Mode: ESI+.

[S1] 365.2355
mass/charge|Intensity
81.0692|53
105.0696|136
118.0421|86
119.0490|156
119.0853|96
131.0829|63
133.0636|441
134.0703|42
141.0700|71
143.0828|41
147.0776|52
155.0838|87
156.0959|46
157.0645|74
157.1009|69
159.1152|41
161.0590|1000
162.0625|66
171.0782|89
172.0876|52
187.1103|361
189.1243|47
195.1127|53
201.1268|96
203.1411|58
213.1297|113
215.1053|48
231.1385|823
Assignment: Ion formula C21H33O5+; adduct and structure open. It comes off at 3.4 min.
Possible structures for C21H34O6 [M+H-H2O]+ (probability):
- CCCCCC(=O)OC1C=C2COC(O)C2(O)C2(C)C(O)CCC(C)(C)C12 (0.30)
- not listed (0.70)
Peak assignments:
- 81.0692 = C6H9+
- 105.0696 = C8H9+
- 119.0490 = C8H7O+
- 119.0853 = C9H11+
- 133.0636 = C9H9O+
- 141.0700 = C11H9+
- 155.0838 = C12H11+
- 157.0645 = C11H9O+
- 157.1009 = C12H13+
- 159.1152 = C12H15+
- 161.0590 = C10H9O2+
- 187.1103 = C13H15O+
- 201.1268 = C14H17O+
- 203.1411 = C14H19O+
- 231.1385 = C15H19O2+

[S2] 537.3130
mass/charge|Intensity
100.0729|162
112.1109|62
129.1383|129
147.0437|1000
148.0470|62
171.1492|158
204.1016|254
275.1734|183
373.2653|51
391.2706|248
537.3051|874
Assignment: Ion C30H41N4O5+, likely [M+H]+ of C30H40N4O5; structure open. It comes off at 2.1 min.
Peak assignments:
- 112.1109 = C7H14N+
- 129.1383 = C7H17N2+
- 147.0437 = C9H7O2+
- 171.1492 = C9H19N2O+
- 204.1016 = C12H14NO2+
- 373.2653 = C26H33N2+
- 537.3051 = C30H41N4O5+ (precursor)

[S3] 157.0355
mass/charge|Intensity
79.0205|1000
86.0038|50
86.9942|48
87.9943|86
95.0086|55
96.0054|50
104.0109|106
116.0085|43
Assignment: Ion formula C4H13O2S2+; adduct and structure open. It comes off at 8.1 min.
Peak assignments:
- 79.0205 = C2H7OS+

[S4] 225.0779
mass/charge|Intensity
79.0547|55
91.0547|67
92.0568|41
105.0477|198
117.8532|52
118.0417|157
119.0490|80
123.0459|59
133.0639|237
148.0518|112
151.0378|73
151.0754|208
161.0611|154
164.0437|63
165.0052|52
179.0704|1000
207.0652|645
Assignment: Ion C11H13O5+, likely [M+H]+ of C11H12O5; structure open. It comes off at 2.4 min.
Possible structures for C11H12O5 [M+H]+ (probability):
- COc1cc(O)c2c(c1)C(O)C(C)OC2=O (0.20)
- not listed (0.80)
Peak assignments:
- 79.0547 = C6H7+
- 91.0547 = C7H7+
- 119.0490 = C8H7O+
- 123.0459 = C7H7O2+
- 133.0639 = C9H9O+
- 151.0378 = C8H7O3+
- 151.0754 = C9H11O2+
- 161.0611 = C10H9O2+
- 179.0704 = C10H11O3+
- 207.0652 = C11H11O4+

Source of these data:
Mass spectrometer: Maxis II HD Bruker q-TOF
Sample: material: 4,8-dihydroxy-6-methoxy-3-methyl-3,4-dihydroisochromen-1-one; run type: standard
Study: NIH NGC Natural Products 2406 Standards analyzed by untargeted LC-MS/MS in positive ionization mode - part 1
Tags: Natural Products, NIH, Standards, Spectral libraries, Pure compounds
